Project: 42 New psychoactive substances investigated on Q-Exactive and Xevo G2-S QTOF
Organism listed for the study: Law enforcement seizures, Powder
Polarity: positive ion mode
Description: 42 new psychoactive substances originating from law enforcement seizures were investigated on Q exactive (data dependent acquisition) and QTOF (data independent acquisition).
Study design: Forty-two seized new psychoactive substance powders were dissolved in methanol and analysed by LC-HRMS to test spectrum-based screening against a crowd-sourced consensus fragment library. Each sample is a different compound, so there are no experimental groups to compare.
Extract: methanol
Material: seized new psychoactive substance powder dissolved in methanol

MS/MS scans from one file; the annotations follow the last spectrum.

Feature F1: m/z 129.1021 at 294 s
strong (>30%): 72.045 [C3H6NO+ loss of C3H7N] 88.077 [C4H10NO+ loss of C2H3N] 89.060 89.072 [C3H9N2O+ loss of C3H4] 129.102 [C6H13N2O+ precursor]
medium (5-30%): 57.071 [C4H9+ loss of C2H4N2O] 69.071 [C5H9+ loss of CH4N2O] 70.066 [C4H8N+ loss of C2H5NO] 74.098 [C4H12N+ loss of C2HNO] 85.066 [C5H9O+ loss of CH4N2] 86.097 [C5H12N+ loss of HNCO] 87.005 112.076 [C6H10NO+ loss of NH3]
weak (<5%): 55.056 57.046 67.056 71.050 81.071 83.087 84.082 86.061 87.045
Feature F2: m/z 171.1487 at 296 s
strong (>30%): 72.045 [C3H6NO+ loss of C6H13N] 89.072 [C3H9N2O+ loss of C6H10] 171.149 [C9H19N2O+ precursor]
medium (5-30%): 83.086 [C6H11+ loss of C3H8N2O] 88.954 109.103 [C8H13+ loss of CH6N2O]
weak (<5%): 55.056 [C4H7+ loss of C5H12N2O] 57.075 67.056 90.076 93.071 95.050 97.009 107.087 111.082 125.097 [C8H13O+ loss of CH6N2] 128.021 130.009 135.082 148.019 148.978 153.092
Feature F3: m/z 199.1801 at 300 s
strong (>30%): 74.097 [C4H12N+ loss of C7H11NO] 100.076 [C5H10NO+ loss of C6H13N] 199.181 [C11H23N2O+ precursor]
medium (5-30%): 72.046 [C3H6NO+ loss of C8H17N] 81.071 [C6H9+ loss of C5H14N2O] 83.087 [C6H11+ loss of C5H12N2O] 90.978 95.087 [C7H11+ loss of C4H12N2O] 106.994 121.103 [C9H13+ loss of C2H10N2O] 125.004 128.952 157.085 158.005 158.156 [C9H20NO+ loss of C2H3N]
weak (<5%): 97.009 97.066 [C6H9O+ loss of C5H14N2] 114.973 123.082 146.963 163.112 176.015
Feature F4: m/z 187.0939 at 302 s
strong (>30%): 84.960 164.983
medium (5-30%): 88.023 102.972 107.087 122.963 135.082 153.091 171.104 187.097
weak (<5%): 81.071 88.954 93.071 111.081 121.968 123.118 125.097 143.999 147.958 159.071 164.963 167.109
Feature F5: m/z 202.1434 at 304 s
strong (>30%): 107.086 [C8H11+ loss of C2H9NO3] 149.096 [C10H13O+ loss of 2 H2O + NH3] 167.107 [C10H15O2+ loss of H2O + NH3]
medium (5-30%): 74.098 95.087 [C7H11+ loss of C3H9NO3] 109.066 [C7H9O+ loss of C3H11NO2] 121.103 [C9H13+ loss of CH7NO3] 123.081 [C8H11O+ loss of C2H9NO2] 168.111 185.119 [C10H17O3+ loss of NH3]
weak (<5%): 54.979 81.071 [C6H9+ loss of C4H11NO3] 84.960 92.117 160.184
Feature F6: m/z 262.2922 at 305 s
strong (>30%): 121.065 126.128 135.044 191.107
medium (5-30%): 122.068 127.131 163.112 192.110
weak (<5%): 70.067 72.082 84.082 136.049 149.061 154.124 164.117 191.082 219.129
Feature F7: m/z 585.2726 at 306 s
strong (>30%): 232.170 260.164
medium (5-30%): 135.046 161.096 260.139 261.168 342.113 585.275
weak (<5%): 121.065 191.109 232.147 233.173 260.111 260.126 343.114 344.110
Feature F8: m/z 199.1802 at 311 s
strong (>30%): 74.097 [C4H12N+ loss of C7H11NO] 100.076 [C5H10NO+ loss of C6H13N] 199.181 [C11H23N2O+ precursor]
medium (5-30%): 81.071 [C6H9+ loss of C5H14N2O] 83.087 [C6H11+ loss of C5H12N2O] 90.978 95.087 [C7H11+ loss of C4H12N2O] 106.992 123.082 125.003 128.953 146.963 158.005 158.156 [C9H20NO+ loss of C2H3N] 176.015
weak (<5%): 55.936 72.046 [C3H6NO+ loss of C8H17N] 75.101 97.009 121.102 [C9H13+ loss of C2H10N2O] 157.085 158.963
Feature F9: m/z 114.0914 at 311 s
strong (>30%): 114.092 [C6H12NO+ precursor]
medium (5-30%): 69.071 [C5H9+ loss of CH3NO] 71.030 74.097
weak (<5%): 55.055 [C4H7+ loss of C2H5NO] 57.035 [C3H5O+ loss of C3H7N] 57.071 [C4H9+ loss of C2H3NO] 67.056 [C5H7+ loss of CH5NO] 69.046 70.066 [C4H8N+ loss of C2H4O] 71.050 [C4H7O+ loss of C2H5N] 72.082 [C4H10N+ loss of C2H2O] 79.055 [C6H7+ loss of H2O + NH3] 80.036 85.066 [C5H9O+ loss of CH3N] 96.081 [C6H10N+ loss of H2O] 97.066 [C6H9O+ loss of NH3]
Feature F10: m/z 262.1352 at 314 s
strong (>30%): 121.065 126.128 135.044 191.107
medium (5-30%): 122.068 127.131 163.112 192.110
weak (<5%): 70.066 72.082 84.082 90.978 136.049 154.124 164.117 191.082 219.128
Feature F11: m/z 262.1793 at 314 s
strong (>30%): 121.065 [C8H9O+ loss of C8H15NO] 126.128 [C8H16N+ loss of C8H8O2] 191.107 [C12H15O2+ loss of C4H9N] 262.180 [C16H24NO2+ precursor]
medium (5-30%): 122.069 135.044 [C8H7O2+ loss of C8H17N] 192.110
weak (<5%): 70.066 [C4H8N+ loss of C12H16O2] 72.082 [C4H10N+ loss of C12H14O2] 84.082 [C5H10N+ loss of C11H14O2] 127.132 136.049 149.062 [C9H9O2+ loss of C7H15N] 154.125 163.112 219.128 260.166
Feature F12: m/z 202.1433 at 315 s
strong (>30%): 107.087 [C8H11+ loss of C2H9NO3] 167.107 [C10H15O2+ loss of H2O + NH3]
medium (5-30%): 81.071 [C6H9+ loss of C4H11NO3] 92.118 95.087 [C7H11+ loss of C3H9NO3] 109.066 [C7H9O+ loss of C3H11NO2] 121.103 [C9H13+ loss of CH7NO3] 139.113 [C9H15O+ loss of CH5NO2] 149.097 [C10H13O+ loss of 2 H2O + NH3] 168.112 185.120
weak (<5%): 76.891 79.055 [C6H7+ loss of C4H13NO3] 112.991 117.919 123.082 [C8H11O+ loss of C2H9NO2] 125.062 [C7H9O2+ loss of C3H11NO] 131.087 [C10H11+ loss of H9NO3]
Feature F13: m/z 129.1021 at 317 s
strong (>30%): 72.045 [C3H6NO+ loss of C3H7N] 88.076 [C4H10NO+ loss of C2H3N] 89.060 89.072 [C3H9N2O+ loss of C3H4] 129.102 [C6H13N2O+ precursor]
medium (5-30%): 57.071 [C4H9+ loss of C2H4N2O] 69.071 [C5H9+ loss of CH4N2O] 74.097 [C4H12N+ loss of C2HNO] 85.066 [C5H9O+ loss of CH4N2] 86.097 [C5H12N+ loss of HNCO] 112.076 [C6H10NO+ loss of NH3]
weak (<5%): 57.046 70.066 71.050 73.066 81.071 83.087 87.005 87.045 111.093
Feature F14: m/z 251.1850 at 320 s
strong (>30%): 59.050 [C3H7O+ loss of C9H20O4] 98.985 101.060 [C5H9O2+ loss of C7H18O3]
medium (5-30%): 84.961 117.092 [C6H13O2+ loss of C6H14O3]
weak (<5%): 57.071 [C4H9+ loss of C8H18O5] 69.072 85.103 95.087 [C7H11+ loss of C5H16O5] 102.064 130.835 143.998 166.989 239.816
Feature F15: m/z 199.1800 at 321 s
strong (>30%): 74.097 [C4H12N+ loss of C7H11NO] 199.181 [C11H23N2O+ precursor]
medium (5-30%): 72.046 [C3H6NO+ loss of C8H17N] 81.071 [C6H9+ loss of C5H14N2O] 83.087 [C6H11+ loss of C5H12N2O] 90.978 100.077 [C5H10NO+ loss of C6H13N] 106.994 121.102 [C9H13+ loss of C2H10N2O] 125.003 128.953 158.005 158.157
weak (<5%): 75.101 93.071 95.087 135.947 146.963 157.085 158.963 163.114 176.015
Feature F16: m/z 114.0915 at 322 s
strong (>30%): 114.092 [C6H12NO+ precursor]
medium (5-30%): 69.071 [C5H9+ loss of CH3NO] 71.030 74.097 96.081 [C6H10N+ loss of H2O]
weak (<5%): 55.019 [C3H3O+ loss of C3H9N] 55.055 [C4H7+ loss of C2H5NO] 57.022 57.035 [C3H5O+ loss of C3H7N] 67.055 [C5H7+ loss of CH5NO] 69.046 70.066 [C4H8N+ loss of C2H4O] 72.029 72.082 [C4H10N+ loss of C2H2O] 73.066 [C4H9O+ loss of C2H3N] 75.045 79.056 [C6H7+ loss of H2O + NH3] 80.036 85.066 [C5H9O+ loss of CH3N] 97.066 [C6H9O+ loss of NH3]
Feature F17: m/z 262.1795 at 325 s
strong (>30%): 121.065 [C8H9O+ loss of C8H15NO] 126.128 [C8H16N+ loss of C8H8O2] 191.107 [C12H15O2+ loss of C4H9N] 262.180 [C16H24NO2+ precursor]
medium (5-30%): 122.069 127.131 135.044 [C8H7O2+ loss of C8H17N] 163.114 192.110
weak (<5%): 70.066 [C4H8N+ loss of C12H16O2] 72.082 [C4H10N+ loss of C12H14O2] 84.078 84.081 [C5H10N+ loss of C11H14O2] 90.978 101.061 136.049 149.061 [C9H9O2+ loss of C7H15N] 154.124 191.082 193.786 219.128
Feature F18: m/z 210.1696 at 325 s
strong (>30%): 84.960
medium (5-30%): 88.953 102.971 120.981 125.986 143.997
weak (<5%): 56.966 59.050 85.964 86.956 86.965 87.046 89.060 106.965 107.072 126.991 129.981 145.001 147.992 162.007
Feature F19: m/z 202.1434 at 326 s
strong (>30%): 107.086 [C8H11+ loss of C2H9NO3] 149.098 167.107 [C10H15O2+ loss of H2O + NH3]
medium (5-30%): 71.050 [C4H7O+ loss of C6H13NO2] 93.071 [C7H9+ loss of C3H11NO3] 95.087 [C7H11+ loss of C3H9NO3] 105.071 [C8H9+ loss of C2H11NO3] 109.066 [C7H9O+ loss of C3H11NO2] 121.103 [C9H13+ loss of CH7NO3] 139.113 [C9H15O+ loss of CH5NO2] 168.112 185.120
weak (<5%): 74.098 123.082 [C8H11O+ loss of C2H9NO2] 170.873
Feature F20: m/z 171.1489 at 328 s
strong (>30%): 72.045 [C3H6NO+ loss of C6H13N] 89.072 [C3H9N2O+ loss of C6H10] 171.149 [C9H19N2O+ precursor]
medium (5-30%): 83.086 [C6H11+ loss of C3H8N2O] 109.103 [C8H13+ loss of CH6N2O]
weak (<5%): 55.055 71.050 72.978 86.956 88.954 90.076 93.071 97.009 107.087 111.082 [C7H11O+ loss of C2H8N2] 125.097 [C8H13O+ loss of CH6N2] 128.021 130.009 135.082 148.019 148.978 153.092
Feature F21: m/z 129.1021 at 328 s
strong (>30%): 72.045 [C3H6NO+ loss of C3H7N] 88.076 [C4H10NO+ loss of C2H3N] 89.060 89.071 [C3H9N2O+ loss of C3H4] 129.102 [C6H13N2O+ precursor]
medium (5-30%): 57.071 [C4H9+ loss of C2H4N2O] 74.098 [C4H12N+ loss of C2HNO] 86.097 [C5H12N+ loss of HNCO] 111.092 [C6H11N2+ loss of H2O] 112.076 [C6H10NO+ loss of NH3]
weak (<5%): 57.046 67.055 69.071 [C5H9+ loss of CH4N2O] 70.066 73.066 81.071 83.050 83.087 85.066 [C5H9O+ loss of CH4N2] 87.005 97.908 127.077
Feature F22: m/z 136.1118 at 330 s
strong (>30%): 136.112 [C9H14N+ precursor]
medium (5-30%): 59.050 71.030 73.066 91.055 [C7H7+ loss of C2H7N]
weak (<5%): 93.058 95.051 95.087 [C7H11+ loss of C2H3N] 96.045 120.082 [C8H10N+ loss of CH4] 134.097
Feature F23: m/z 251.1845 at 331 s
strong (>30%): 59.050 [C3H7O+ loss of C9H20O4] 98.985 101.060 [C5H9O2+ loss of C7H18O3]
medium (5-30%): 84.960 143.998
weak (<5%): 57.035 [C3H5O+ loss of C9H22O4] 91.097 94.044 102.882 103.040 104.055 117.092 [C6H13O2+ loss of C6H14O3] 163.941 196.064
Feature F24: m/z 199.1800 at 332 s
strong (>30%): 74.097 [C4H12N+ loss of C7H11NO] 100.076 [C5H10NO+ loss of C6H13N] 199.181 [C11H23N2O+ precursor]
medium (5-30%): 72.046 [C3H6NO+ loss of C8H17N] 83.086 [C6H11+ loss of C5H12N2O] 90.978 106.993 121.103 [C9H13+ loss of C2H10N2O] 125.003 128.952 158.005 158.156 [C9H20NO+ loss of C2H3N] 176.015
weak (<5%): 81.071 95.087 97.009 123.082 135.118 139.076 146.962 157.085 181.124
Feature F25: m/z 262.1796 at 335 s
strong (>30%): 121.065 [C8H9O+ loss of C8H15NO] 126.128 [C8H16N+ loss of C8H8O2] 191.107 [C12H15O2+ loss of C4H9N] 262.180 [C16H24NO2+ precursor]
medium (5-30%): 84.081 [C5H10N+ loss of C11H14O2] 90.977 122.068 127.133 135.044 [C8H7O2+ loss of C8H17N] 163.112 192.110
weak (<5%): 70.066 [C4H8N+ loss of C12H16O2] 72.082 [C4H10N+ loss of C12H14O2] 136.048 149.061 [C9H9O2+ loss of C7H15N] 154.124 191.081 219.127

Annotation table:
F1 (129.1021): The ion is C6H13N2O+. Confidence 1.00.
F2 (171.1487): C9H19N2O+; most likely C9H18N2O as [M+H]+. No structure assigned. Confidence 0.91.
Chance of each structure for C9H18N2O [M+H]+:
- 3-Cyclohexyl-1,1-dimethylurea, CN(C)C(=O)NC1CCCCC1 (0.49)
- none of these (0.51)
F3 (199.1801): C11H23N2O+; most likely C11H22N2O as [M+H]+. No structure assigned. Likely class: Organic carbonic acids and derivatives.
Chance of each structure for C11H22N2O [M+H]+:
- 3-cyclohexyl-1,1-diethylurea, CCN(CC)C(=O)NC1CCCCC1 (0.36)
- none of these (0.64)
F4 (187.0939): No annotation.
F5 (202.1434): The ion is C10H20NO3+. Likely class: Lactones. Confidence 1.00.
F6 (262.2922): No annotation.
F7 (585.2726): Unassigned.
F8 (199.1802): C11H23N2O+; most likely C11H22N2O as [M+H]+. No structure assigned. Likely class: Organic carbonic acids and derivatives. Confidence 0.90.
Chance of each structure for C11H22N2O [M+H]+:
- 3-cyclohexyl-1,1-diethylurea, CCN(CC)C(=O)NC1CCCCC1 (0.36)
- none of these (0.64)
F9 (114.0914): C6H12NO+; most likely C6H11NO as [M+H]+. No structure assigned.
Chance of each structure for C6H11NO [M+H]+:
- Caprolactam, OC1=NCCCCC1 (0.39)
- azepan-4-one, O=C1CCCNCC1 (0.03)
- 2-Acetylpyrrolidine, CC(=O)C1CCCN1 (0.03)
- none of these (0.55)
F10 (262.1352): Unassigned.
F11 (262.1793): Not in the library, but it fragments like Pyrovalerone (CCCC(C(=O)c1ccc(C)cc1)N1CCCC1) offset by +15.9949 = +O. Ion C16H24NO2+, neutral C16H23NO2. Suggests an extra oxygen (hydroxylated or oxidized form).
F12 (202.1433): C10H20NO3+; most likely C10H16O3 as [M+NH4]+. No structure assigned. Likely class: Lactones.
Chance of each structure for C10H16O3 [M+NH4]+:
- CC(=O)CCCCC1CCC(=O)O1 (in silico) (0.17)
- CC(=O)CCC1CC(=O)OC1(C)C (0.03)
- 6,6-dimethyl-5-(2-oxopropyl)oxan-2-one, CC(=O)CC1CCC(=O)OC1(C)C (0.03)
- none of these (0.77)
F13 (129.1021): The ion is C6H13N2O+.
F14 (251.1850): C12H27O5+; most likely C12H26O5 as [M+H]+. No structure assigned. Likely class: Organooxygen compounds.
Chance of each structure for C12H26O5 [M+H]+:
- Tetrapropylene glycol, CC(O)COC(C)COC(C)COC(C)CO (0.22)
- CC(O)COC(C)COCC(C)OCC(C)O (0.04)
- none of these (0.74)
F15 (199.1800): C11H23N2O+; most likely C11H22N2O as [M+H]+. No structure assigned. Likely class: Organic carbonic acids and derivatives. Confidence 0.92.
Chance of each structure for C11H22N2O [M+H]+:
- 3-cyclohexyl-1,1-diethylurea, CCN(CC)C(=O)NC1CCCCC1 (0.36)
- none of these (0.64)
F16 (114.0915): C6H12NO+; most likely C6H11NO as [M+H]+. No structure assigned.
Chance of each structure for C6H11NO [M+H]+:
- Caprolactam, OC1=NCCCCC1 (0.39)
- azepan-4-one, O=C1CCCNCC1 (0.03)
- 2-Acetylpyrrolidine, CC(=O)C1CCCN1 (0.03)
- none of these (0.55)
F17 (262.1795): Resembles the [M+H]+ spectrum of Pyrovalerone (CCCC(C(=O)c1ccc(C)cc1)N1CCCC1, m/z 246.1852); the precursor differs by +O. Likely C16H23NO2, observed as [M+H]+. Suggests an extra oxygen (hydroxylated or oxidized form). The formula is firmer than the structure.
F18 (210.1696): Unknown.
F19 (202.1434): C10H20NO3+; most likely C10H16O3 as [M+NH4]+. No structure assigned. Likely class: Lactones. Confidence 0.98.
Chance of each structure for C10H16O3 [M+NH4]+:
- CC(=O)CCCCC1CCC(=O)O1 (in silico) (0.17)
- CC(=O)CCC1CC(=O)OC1(C)C (0.03)
- 6,6-dimethyl-5-(2-oxopropyl)oxan-2-one, CC(=O)CC1CCC(=O)OC1(C)C (0.03)
- none of these (0.77)
F20 (171.1489): C9H19N2O+; most likely C9H18N2O as [M+H]+. No structure assigned.
Chance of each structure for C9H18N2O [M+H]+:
- 3-Cyclohexyl-1,1-dimethylurea, CN(C)C(=O)NC1CCCCC1 (0.49)
- none of these (0.51)
F21 (129.1021): The ion is C6H13N2O+. Confidence 1.00.
F22 (136.1118): The ion is C9H14N+. Likely class: Benzene and substituted derivatives. Confidence 1.00.
F23 (251.1845): C12H27O5+; most likely C12H26O5 as [M+H]+. No structure assigned. Likely class: Organooxygen compounds.
Chance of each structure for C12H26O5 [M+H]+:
- Tetrapropylene glycol, CC(O)COC(C)COC(C)COC(C)CO (0.22)
- CC(O)COC(C)COCC(C)OCC(C)O (0.04)
- none of these (0.74)
F24 (199.1800): C11H23N2O+; most likely C11H22N2O as [M+H]+. No structure assigned. Likely class: Organic carbonic acids and derivatives. Confidence 0.93.
Chance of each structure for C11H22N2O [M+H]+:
- 3-cyclohexyl-1,1-diethylurea, CCN(CC)C(=O)NC1CCCCC1 (0.45)
- none of these (0.55)
F25 (262.1796): Level 3: related to the [M+H]+ ion of Pyrovalerone, CCCC(C(=O)c1ccc(C)cc1)N1CCCC1, with +O (+15.9949 Da). So [M+H]+ of C16H23NO2. Most simply an extra oxygen (hydroxylated or oxidized form), position undetermined. The link is tentative.
